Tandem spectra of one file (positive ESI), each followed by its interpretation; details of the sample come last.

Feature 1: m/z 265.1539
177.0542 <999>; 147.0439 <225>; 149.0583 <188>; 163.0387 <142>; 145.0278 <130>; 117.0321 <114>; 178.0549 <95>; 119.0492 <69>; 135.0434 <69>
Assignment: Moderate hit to Feruloylputrescine, NCCCCNC(=O)C=Cc1ccc(O)c(OC)c1; C14H20N2O3 as [M+H]+. The formula is firmer than the structure. Elutes at 2.6 min.
Assigned peaks: 135.0434 C8H7O2+ | 145.0278 C9H5O2+ | 147.0439 C9H7O2+ | 177.0542 C10H9O3+ (C4H12N2 lost)

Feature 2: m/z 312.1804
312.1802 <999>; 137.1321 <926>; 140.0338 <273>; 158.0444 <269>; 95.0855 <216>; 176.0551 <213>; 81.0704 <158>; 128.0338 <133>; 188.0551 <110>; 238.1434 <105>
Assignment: Ion C16H26NO5+, likely [M+H]+ of C16H25NO5; structure open. Estimated probability 0.76. Elutes at 4.0 min.
Assigned peaks: 81.0704 C6H9+ | 95.0855 C7H11+ | 128.0338 C5H6NO3+ | 137.1321 C10H17+ | 140.0338 C6H6NO3+ | 158.0444 C6H8NO4+ | 176.0551 C6H10NO5+ | 188.0551 C7H10NO5+ | 238.1434 C13H20NO3+ (C3H6O2 lost) | 312.1802 C16H26NO5+ precursor

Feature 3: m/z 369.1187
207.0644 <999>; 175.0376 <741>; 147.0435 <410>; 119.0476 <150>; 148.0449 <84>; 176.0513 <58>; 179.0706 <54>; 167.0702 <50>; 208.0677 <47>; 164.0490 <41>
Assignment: Ion formula C17H21O9+; adduct and structure open. Likely class: Cinnamic acids and derivatives. Estimated probability 1.00. Elutes at 3.8 min.
Assigned peaks: 147.0435 C9H7O2+ | 167.0702 C9H11O3+ | 175.0376 C10H7O3+ | 179.0706 C10H11O3+ | 207.0644 C11H11O4+

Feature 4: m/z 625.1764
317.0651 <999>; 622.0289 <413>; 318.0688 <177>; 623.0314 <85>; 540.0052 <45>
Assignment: Ion formula C28H33O16+; adduct and structure open. Likely class: Flavonoids. Estimated probability 1.00. Elutes at 4.0 min.
Assigned peaks: 317.0651 C16H13O7+

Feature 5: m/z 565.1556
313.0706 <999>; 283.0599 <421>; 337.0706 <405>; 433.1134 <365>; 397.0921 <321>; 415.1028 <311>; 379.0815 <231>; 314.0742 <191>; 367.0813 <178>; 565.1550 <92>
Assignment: Ion formula C26H29O14+; adduct and structure open. Estimated probability 1.00. Elutes at 3.7 min.
Assigned peaks: 283.0599 C16H11O5+ | 313.0706 C17H13O6+ | 337.0706 C19H13O6+ | 367.0813 C20H15O7+ | 397.0921 C21H17O8+ | 415.1028 C21H19O9+ | 433.1134 C21H21O10+ | 565.1550 C26H29O14+ precursor

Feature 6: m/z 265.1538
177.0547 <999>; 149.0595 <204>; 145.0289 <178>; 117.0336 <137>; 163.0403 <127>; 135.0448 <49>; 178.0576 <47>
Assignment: Level 3: C14H20N2O3 | [M+H]+ | Feruloylputrescine or isomer | C(=CC(=O)NCCCCN)c1ccc(O)c(OC)c1. Elutes at 2.5 min.
Assigned peaks: 117.0336 C8H5O+ | 135.0448 C8H7O2+ | 145.0289 C9H5O2+ | 149.0595 C9H9O2+ | 177.0547 C10H9O3+ (C4H12N2 lost)

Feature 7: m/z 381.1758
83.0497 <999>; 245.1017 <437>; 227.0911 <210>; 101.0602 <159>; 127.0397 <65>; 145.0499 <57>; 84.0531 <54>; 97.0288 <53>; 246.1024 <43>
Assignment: Ion C16H29O10+, likely [M+H]+ of C16H28O10; structure open. Estimated probability 0.98. Elutes at 3.0 min.
Assigned peaks: 83.0497 C5H7O+ | 97.0288 C5H5O2+ | 101.0602 C5H9O2+ | 127.0397 C6H7O3+ | 145.0499 C6H9O4+ | 245.1017 C11H17O6+

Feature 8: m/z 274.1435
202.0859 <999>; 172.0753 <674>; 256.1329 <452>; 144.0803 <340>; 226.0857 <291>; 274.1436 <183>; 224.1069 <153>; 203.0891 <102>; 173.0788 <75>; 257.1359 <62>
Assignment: Ion C16H20NO3+, likely [M+H]+ of C16H19NO3; structure open. Estimated probability 0.93. Elutes at 3.3 min.
Assigned peaks: 144.0803 C10H10N+ | 172.0753 C11H10NO+ | 202.0859 C12H12NO2+ (C4H8O lost) | 224.1069 C15H14NO+ (CH6O2 lost) | 226.0857 C14H12NO2+ (C2H8O lost) | 256.1329 C16H18NO2+ (H2O lost) | 274.1436 C16H20NO3+ precursor
Possible structures (probability): COc1c(CC2OC2(C)C)c(=O)n(C)c2ccccc12 as [M+H]+: 14% | Edulinine, COc1c(CC(O)C(C)(C)O)c(=O)n(C)c2ccccc12 as [M+H-H2O]+: 11% | Orijanone, COc1c(CC(=O)C(C)C)c(=O)n(C)c2ccccc12 as [M+H]+: 11% | COc1c2c(nc3c(C)cccc13)OC(C(C)(C)O)C2 as [M+H]+ (in silico): 6% | none of these: 58%

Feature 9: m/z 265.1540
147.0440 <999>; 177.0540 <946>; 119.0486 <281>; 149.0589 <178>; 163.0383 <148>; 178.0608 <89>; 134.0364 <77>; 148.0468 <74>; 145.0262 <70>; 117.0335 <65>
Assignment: Ion C14H21N2O3+, likely [M+H]+ of C14H20N2O3; structure open. Estimated probability 0.93. Elutes at 2.7 min.
Assigned peaks: 117.0335 C8H5O+ | 119.0486 C8H7O+ | 147.0440 C9H7O2+ | 149.0589 C9H9O2+ | 163.0383 C9H7O3+ | 177.0540 C10H9O3+ (C4H12N2 lost)
Possible structures for C14H20N2O3 [M+H]+ (probability): Feruloylputrescine, COc1cc(C=CC(=O)NCCCCN)ccc1O: 44% | COc1ccc(C=CC(=O)NCCCCN)cc1O: 10% | none of these: 46%

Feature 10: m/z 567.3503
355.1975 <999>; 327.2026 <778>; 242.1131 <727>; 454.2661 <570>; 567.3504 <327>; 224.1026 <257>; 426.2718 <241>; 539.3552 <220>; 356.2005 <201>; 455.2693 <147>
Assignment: Ion C27H47N6O7+, likely [M+H]+ of C27H46N6O7; structure open. Likely class: Carboxylic acids and derivatives. Estimated probability 1.00. Elutes at 4.7 min.
Assigned peaks: 224.1026 C10H14N3O3+ | 242.1131 C10H16N3O4+ | 327.2026 C15H27N4O4+ | 355.1975 C16H27N4O5+ | 454.2661 C21H36N5O6+ | 539.3552 C26H47N6O6+ (CO lost) | 567.3504 C27H47N6O7+ precursor
Possible structures for C27H46N6O7 [M+H]+ (probability): Cyclo(glycylleucylvalylleucylprolylseryl), CC(C)CC1N=C(O)C(C(C)C)N=C(O)C(CC(C)C)N=C(O)CN=C(O)C(CO)N=C(O)C2CCCN2C1=O: 9% | CCC(C)C1NC(=O)CNC(=O)C(CO)NC(=O)C2CCCN2C(=O)C(C(C)CC)NC(=O)C(C(C)C)NC1=O (in silico): 6% | none of these: 85%

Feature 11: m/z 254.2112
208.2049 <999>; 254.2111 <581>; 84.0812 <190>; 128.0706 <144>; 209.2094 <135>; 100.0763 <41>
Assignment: Ion formula C15H28NO2+; adduct and structure open. Estimated probability 1.00. Elutes at 4.7 min.
Assigned peaks: 84.0812 C5H10N+ | 100.0763 C5H10NO+ | 128.0706 C6H10NO2+ | 208.2049 C14H26N+ (CH2O2 lost) | 254.2111 C15H28NO2+ precursor

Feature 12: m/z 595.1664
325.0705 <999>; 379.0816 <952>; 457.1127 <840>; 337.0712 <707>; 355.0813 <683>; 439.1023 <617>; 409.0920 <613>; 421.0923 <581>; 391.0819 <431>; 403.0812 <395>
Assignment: Level 2: Vicenin 2 | C27H30O15 | [M+H]+ | C1(c2c(O)c(C3OC(CO)C(O)C(O)C3O)c(O)c3c(=O)cc(-c4ccc(O)cc4)oc23)OC(CO)C(O)C(O)C1O Ambiguous: 5,7-dihydroxy-3-(4-hydroxyphenyl)-6,8-bis[3,4,5-trihydroxy-6-(hydroxymethyl)oxan-2-yl]chromen-4-one (O=c1c(-c2ccc(O)cc2)coc2c(C3OC(CO)C(O)C(O)C3O)c(O)c(C3OC(CO)C(O)C(O)C3O)c(O)c12) fits too. Elutes at 3.3 min.
Assigned peaks: 325.0705 C18H13O6+ | 337.0712 C19H13O6+ | 355.0813 C19H15O7+ | 457.1127 C23H21O10+

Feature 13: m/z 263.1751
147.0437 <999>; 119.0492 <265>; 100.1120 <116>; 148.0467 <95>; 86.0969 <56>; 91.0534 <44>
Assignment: Ion C15H23N2O2+, likely [M+H]+ of C15H22N2O2; structure open. Likely class: Cinnamic acids and derivatives. Estimated probability 0.98. Elutes at 2.9 min.
Assigned peaks: 86.0969 C5H12N+ | 91.0534 C7H7+ | 100.1120 C6H14N+ | 119.0492 C8H7O+ | 147.0437 C9H7O2+
Possible structures for C15H22N2O2 [M+H]+ (probability): CNCCCCCNC(=O)C=Cc1ccc(O)cc1 (in silico): 10% | N-(6-aminohexyl)-3-(4-hydroxyphenyl)prop-2-enamide, NCCCCCCNC(=O)C=Cc1ccc(O)cc1 (in silico): 4% | CN(CCCCCN)C(=O)C=Cc1ccc(O)cc1 (in silico): 3% | none of these: 83%

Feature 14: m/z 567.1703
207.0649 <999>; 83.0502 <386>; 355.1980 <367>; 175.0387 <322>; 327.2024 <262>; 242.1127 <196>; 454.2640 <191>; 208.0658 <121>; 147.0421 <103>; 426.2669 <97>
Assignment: Unknown. Elutes at 4.7 min.

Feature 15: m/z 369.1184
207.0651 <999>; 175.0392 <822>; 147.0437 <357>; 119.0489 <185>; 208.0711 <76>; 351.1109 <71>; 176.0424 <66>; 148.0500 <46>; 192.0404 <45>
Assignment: Ion formula C17H21O9+; adduct and structure open. Estimated probability 1.00. Elutes at 4.3 min.
Assigned peaks: 119.0489 C8H7O+ | 147.0437 C9H7O2+ | 175.0392 C10H7O3+ | 207.0651 C11H11O4+

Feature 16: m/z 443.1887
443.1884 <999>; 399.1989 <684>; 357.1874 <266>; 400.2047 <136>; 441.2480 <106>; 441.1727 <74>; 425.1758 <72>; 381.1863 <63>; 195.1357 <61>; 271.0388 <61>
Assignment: Ion C19H32NaO10+, likely [M+Na]+ of C19H32O10; structure open. Estimated probability 0.90. Elutes at 4.2 min.
Assigned peaks: 195.1357 C10H20NaO2+ | 357.1874 C16H30NaO7+ (C3H2O3 lost) | 381.1863 C18H30NaO7+ (CH2O3 lost) | 399.1989 C18H32NaO8+ (CO2 lost) | 425.1758 C19H30NaO9+ (H2O lost) | 443.1884 C19H32NaO10+ precursor

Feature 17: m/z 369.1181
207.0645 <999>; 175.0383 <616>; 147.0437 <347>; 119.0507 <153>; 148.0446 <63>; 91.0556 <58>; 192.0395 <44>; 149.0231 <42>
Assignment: Ion formula C17H21O9+; adduct and structure open. Likely class: Cinnamic acids and derivatives. Estimated probability 1.00. Elutes at 4.3 min.
Assigned peaks: 147.0437 C9H7O2+ | 149.0231 C8H5O3+ | 175.0383 C10H7O3+ | 207.0645 C11H11O4+

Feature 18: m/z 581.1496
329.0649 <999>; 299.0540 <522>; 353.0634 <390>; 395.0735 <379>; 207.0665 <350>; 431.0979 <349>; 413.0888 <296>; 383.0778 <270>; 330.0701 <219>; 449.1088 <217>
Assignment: Ion formula C26H29O15+; adduct and structure open. Likely class: Flavonoids. Estimated probability 1.00. Elutes at 3.5 min.
Assigned peaks: 299.0540 C16H11O6+ | 329.0649 C17H13O7+ | 353.0634 C19H13O7+ | 383.0778 C20H15O8+ | 431.0979 C21H19O10+ | 449.1088 C21H21O11+

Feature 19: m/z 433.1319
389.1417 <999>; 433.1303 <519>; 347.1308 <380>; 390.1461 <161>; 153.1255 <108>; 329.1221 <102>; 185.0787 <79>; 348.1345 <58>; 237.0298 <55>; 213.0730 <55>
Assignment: Ion C16H26NaO12+, likely [M+Na]+ of C16H26O12; structure open. Estimated probability 0.93. Elutes at 3.3 min.
Assigned peaks: 153.1255 C8H18NaO+ | 185.0787 C7H14NaO4+ | 213.0730 C8H14NaO5+ | 347.1308 C13H24NaO9+ (C3H2O3 lost) | 389.1417 C15H26NaO10+ (CO2 lost) | 433.1303 C16H26NaO12+ precursor

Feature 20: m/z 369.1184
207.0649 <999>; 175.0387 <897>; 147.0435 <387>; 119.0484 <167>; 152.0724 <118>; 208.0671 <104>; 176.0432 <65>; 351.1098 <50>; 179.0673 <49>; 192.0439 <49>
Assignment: Ion formula C17H21O9+; adduct and structure open. Likely class: Cinnamic acids and derivatives. Estimated probability 1.00. Elutes at 3.5 min.
Assigned peaks: 119.0484 C8H7O+ | 147.0435 C9H7O2+ | 175.0387 C10H7O3+ | 207.0649 C11H11O4+

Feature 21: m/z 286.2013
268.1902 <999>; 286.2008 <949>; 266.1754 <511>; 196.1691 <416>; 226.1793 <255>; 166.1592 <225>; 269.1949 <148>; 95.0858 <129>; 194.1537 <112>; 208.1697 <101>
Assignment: Ion formula C15H28NO4+; adduct and structure open. Estimated probability 0.99. Elutes at 3.5 min.
Assigned peaks: 95.0858 C7H11+ | 166.1592 C11H20N+ | 194.1537 C12H20NO+ (C3H8O3 lost) | 196.1691 C12H22NO+ (C3H6O3 lost) | 208.1697 C13H22NO+ (C2H6O3 lost) | 226.1793 C13H24NO2+ (C2H4O2 lost) | 268.1902 C15H26NO3+ (H2O lost) | 286.2008 C15H28NO4+ precursor

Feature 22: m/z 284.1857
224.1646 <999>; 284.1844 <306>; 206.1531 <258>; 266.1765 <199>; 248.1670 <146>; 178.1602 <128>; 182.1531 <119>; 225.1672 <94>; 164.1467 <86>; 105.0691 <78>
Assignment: Ion formula C15H26NO4+; adduct and structure open. Estimated probability 1.00. Elutes at 4.3 min.
Assigned peaks: 105.0691 C8H9+ | 182.1531 C11H20NO+ | 206.1531 C13H20NO+ (C2H6O3 lost) | 224.1646 C13H22NO2+ (C2H4O2 lost) | 284.1844 C15H26NO4+ precursor

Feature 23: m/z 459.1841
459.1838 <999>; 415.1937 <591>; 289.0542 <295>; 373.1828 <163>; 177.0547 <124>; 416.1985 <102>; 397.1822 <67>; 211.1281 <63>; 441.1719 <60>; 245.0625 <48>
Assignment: Ion C19H32NaO11+, likely [M+Na]+ of C19H32O11; structure open. Estimated probability 0.92. Elutes at 3.4 min.
Assigned peaks: 177.0547 C10H9O3+ | 245.0625 C8H14NaO7+ | 373.1828 C16H30NaO8+ (C3H2O3 lost) | 397.1822 C18H30NaO8+ (CH2O3 lost) | 415.1937 C18H32NaO9+ (CO2 lost) | 441.1719 C19H30NaO10+ (H2O lost) | 459.1838 C19H32NaO11+ precursor

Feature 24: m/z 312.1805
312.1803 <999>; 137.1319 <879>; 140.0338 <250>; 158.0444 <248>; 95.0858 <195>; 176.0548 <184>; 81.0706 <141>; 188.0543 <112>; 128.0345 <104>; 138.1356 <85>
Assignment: Ion C16H26NO5+, likely [M+H]+ of C16H25NO5; structure open. Estimated probability 0.76. Elutes at 3.9 min.
Assigned peaks: 81.0706 C6H9+ | 95.0858 C7H11+ | 128.0345 C5H6NO3+ | 137.1319 C10H17+ | 140.0338 C6H6NO3+ | 158.0444 C6H8NO4+ | 176.0548 C6H10NO5+ | 188.0543 C7H10NO5+ | 312.1803 C16H26NO5+ precursor

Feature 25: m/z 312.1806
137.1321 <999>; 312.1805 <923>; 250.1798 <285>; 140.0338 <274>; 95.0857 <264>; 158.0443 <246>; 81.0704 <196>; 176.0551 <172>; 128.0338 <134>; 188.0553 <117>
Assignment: Ion formula C16H26NO5+; adduct and structure open. Estimated probability 1.00. Elutes at 4.3 min.
Assigned peaks: 81.0704 C6H9+ | 95.0857 C7H11+ | 128.0338 C5H6NO3+ | 137.1321 C10H17+ | 140.0338 C6H6NO3+ | 158.0443 C6H8NO4+ | 176.0551 C6H10NO5+ | 188.0553 C7H10NO5+ | 250.1798 C15H24NO2+ (CH2O3 lost) | 312.1805 C16H26NO5+ precursor

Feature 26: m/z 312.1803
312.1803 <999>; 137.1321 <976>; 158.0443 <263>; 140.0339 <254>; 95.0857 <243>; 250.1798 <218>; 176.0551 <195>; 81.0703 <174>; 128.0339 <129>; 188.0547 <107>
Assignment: Ion C16H26NO5+, likely [M+H]+ of C16H25NO5; structure open. Estimated probability 0.76. Elutes at 4.3 min.
Assigned peaks: 81.0703 C6H9+ | 95.0857 C7H11+ | 128.0339 C5H6NO3+ | 137.1321 C10H17+ | 140.0339 C6H6NO3+ | 158.0443 C6H8NO4+ | 176.0551 C6H10NO5+ | 188.0547 C7H10NO5+ | 250.1798 C15H24NO2+ (CH2O3 lost) | 312.1803 C16H26NO5+ precursor

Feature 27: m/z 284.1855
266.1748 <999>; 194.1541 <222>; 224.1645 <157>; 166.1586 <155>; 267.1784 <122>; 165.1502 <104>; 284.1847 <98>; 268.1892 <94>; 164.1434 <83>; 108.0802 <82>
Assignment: Ion formula C15H26NO4+; adduct and structure open. Estimated probability 0.99. Elutes at 3.3 min.
Assigned peaks: 108.0802 C7H10N+ | 164.1434 C11H18N+ | 166.1586 C11H20N+ | 194.1541 C12H20NO+ (C3H6O3 lost) | 224.1645 C13H22NO2+ (C2H4O2 lost) | 266.1748 C15H24NO3+ (H2O lost) | 284.1847 C15H26NO4+ precursor

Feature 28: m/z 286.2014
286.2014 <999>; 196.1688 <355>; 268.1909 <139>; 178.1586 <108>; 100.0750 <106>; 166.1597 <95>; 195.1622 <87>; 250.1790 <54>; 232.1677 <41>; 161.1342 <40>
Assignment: Ion formula C15H28NO4+; adduct and structure open. Estimated probability 0.98. Elutes at 2.7 min.
Assigned peaks: 100.0750 C5H10NO+ | 166.1597 C11H20N+ | 178.1586 C12H20N+ | 196.1688 C12H22NO+ (C3H6O3 lost) | 232.1677 C15H22NO+ (3 H2O lost) | 250.1790 C15H24NO2+ (2 H2O lost) | 268.1909 C15H26NO3+ (H2O lost) | 286.2014 C15H28NO4+ precursor

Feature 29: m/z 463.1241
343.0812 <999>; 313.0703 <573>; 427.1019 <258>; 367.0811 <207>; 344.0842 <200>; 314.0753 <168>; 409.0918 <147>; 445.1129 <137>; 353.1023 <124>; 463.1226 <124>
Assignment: Ion formula C22H23O11+; adduct and structure open. Likely class: Flavonoids. Estimated probability 1.00. Elutes at 3.9 min.
Assigned peaks: 313.0703 C17H13O6+ | 343.0812 C18H15O7+ | 353.1023 C20H17O6+ | 367.0811 C20H15O7+ (C2H8O4 lost) | 409.0918 C22H17O8+ (3 H2O lost) | 427.1019 C22H19O9+ (2 H2O lost) | 445.1129 C22H21O10+ (H2O lost) | 463.1226 C22H23O11+ precursor

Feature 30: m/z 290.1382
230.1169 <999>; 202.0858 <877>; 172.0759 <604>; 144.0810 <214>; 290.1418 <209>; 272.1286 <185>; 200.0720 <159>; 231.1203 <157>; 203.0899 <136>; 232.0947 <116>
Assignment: Ion C16H20NO4+, likely [M+H]+ of C16H19NO4; structure open. Estimated probability 0.97. Elutes at 2.3 min.
Assigned peaks: 144.0810 C10H10N+ | 172.0759 C11H10NO+ | 202.0858 C12H12NO2+ (C4H8O2 lost) | 230.1169 C14H16NO2+ (C2H4O2 lost) | 272.1286 C16H18NO3+ (H2O lost)

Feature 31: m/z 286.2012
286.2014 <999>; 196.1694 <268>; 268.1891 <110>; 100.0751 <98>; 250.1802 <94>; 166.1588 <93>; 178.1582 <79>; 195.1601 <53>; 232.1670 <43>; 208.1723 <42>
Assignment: Ion formula C15H28NO4+; adduct and structure open. Estimated probability 0.98. Elutes at 2.6 min.
Assigned peaks: 100.0751 C5H10NO+ | 166.1588 C11H20N+ | 178.1582 C12H20N+ | 196.1694 C12H22NO+ (C3H6O3 lost) | 250.1802 C15H24NO2+ (2 H2O lost) | 268.1891 C15H26NO3+ (H2O lost) | 286.2014 C15H28NO4+ precursor

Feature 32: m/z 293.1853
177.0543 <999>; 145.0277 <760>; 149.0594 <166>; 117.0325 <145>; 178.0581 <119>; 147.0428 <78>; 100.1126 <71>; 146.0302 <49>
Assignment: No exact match. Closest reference: Feruloylputrescine, COc1cc(C=CC(=O)NCCCCN)ccc1O ([M+H]+ 265.1547), shifted by +28.0313 (+C2H4). Formula C16H24N2O3, [M+H]+. The formula is firmer than the structure. Elutes at 3.1 min.
Assigned peaks: 100.1126 C6H14N+ | 117.0325 C8H5O+ | 145.0277 C9H5O2+ | 147.0428 C9H7O2+ | 149.0594 C9H9O2+ | 177.0543 C10H9O3+

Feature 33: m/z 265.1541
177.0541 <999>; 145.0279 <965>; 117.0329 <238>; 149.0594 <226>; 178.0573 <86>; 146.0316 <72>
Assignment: Neutral formula C14H20N2O3 ([M+H]+); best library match Feruloylputrescine, SMILES COc1cc(C=CC(=O)NCCCCN)ccc1O. Compound class: Cinnamic acids and derivatives. Elutes at 2.0 min.
Assigned peaks: 117.0329 C8H5O+ | 145.0279 C9H5O2+ | 149.0594 C9H9O2+ from *C=Cc1ccc(O)c(OC)c1 | 177.0541 C10H9O3+ feruloyl acylium

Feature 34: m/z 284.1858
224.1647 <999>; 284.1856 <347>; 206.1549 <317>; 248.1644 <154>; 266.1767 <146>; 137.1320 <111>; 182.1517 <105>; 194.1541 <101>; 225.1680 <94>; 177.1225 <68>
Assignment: Ion formula C15H26NO4+; adduct and structure open. Estimated probability 1.00. Elutes at 4.4 min.
Assigned peaks: 137.1320 C10H17+ | 194.1541 C12H20NO+ (C3H6O3 lost) | 206.1549 C13H20NO+ (C2H6O3 lost) | 224.1647 C13H22NO2+ (C2H4O2 lost) | 248.1644 C15H22NO2+ (2 H2O lost) | 284.1856 C15H26NO4+ precursor

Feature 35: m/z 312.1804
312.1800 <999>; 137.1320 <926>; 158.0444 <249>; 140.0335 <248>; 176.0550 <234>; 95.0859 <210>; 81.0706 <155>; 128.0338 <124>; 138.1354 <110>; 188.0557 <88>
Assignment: Ion C16H26NO5+, likely [M+H]+ of C16H25NO5; structure open. Estimated probability 0.76. Elutes at 3.9 min.
Assigned peaks: 81.0706 C6H9+ | 95.0859 C7H11+ | 128.0338 C5H6NO3+ | 137.1320 C10H17+ | 140.0335 C6H6NO3+ | 158.0444 C6H8NO4+ | 176.0550 C6H10NO5+ | 188.0557 C7H10NO5+ | 312.1800 C16H26NO5+ precursor

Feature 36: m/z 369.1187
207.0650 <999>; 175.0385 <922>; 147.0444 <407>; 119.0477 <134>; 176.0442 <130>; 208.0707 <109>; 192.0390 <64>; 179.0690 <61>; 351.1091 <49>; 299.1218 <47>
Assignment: Ion formula C17H21O9+; adduct and structure open. Likely class: Cinnamic acids and derivatives. Estimated probability 1.00. Elutes at 4.4 min.
Assigned peaks: 147.0444 C9H7O2+ | 175.0385 C10H7O3+ | 179.0690 C10H11O3+ | 207.0650 C11H11O4+

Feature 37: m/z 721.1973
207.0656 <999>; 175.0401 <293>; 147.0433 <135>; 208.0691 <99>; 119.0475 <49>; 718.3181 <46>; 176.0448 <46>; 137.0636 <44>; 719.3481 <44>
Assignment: Unassigned. Elutes at 4.6 min.

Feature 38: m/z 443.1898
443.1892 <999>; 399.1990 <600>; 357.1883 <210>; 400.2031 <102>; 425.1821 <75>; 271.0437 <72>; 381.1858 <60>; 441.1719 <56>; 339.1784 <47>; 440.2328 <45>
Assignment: Ion C19H32NaO10+, likely [M+Na]+ of C19H32O10; structure open. Estimated probability 0.95. Elutes at 4.2 min.
Assigned peaks: 357.1883 C16H30NaO7+ (C3H2O3 lost) | 381.1858 C18H30NaO7+ (CH2O3 lost) | 399.1990 C18H32NaO8+ (CO2 lost) | 443.1892 C19H32NaO10+ precursor

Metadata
Source given for the study: food metagenome
Acquired on: maXis
Extract: ethanol
Material: lime leaf
Method: dilution 1x
Study: GFOP - Food - Plate16 fruit/veg
MassIVE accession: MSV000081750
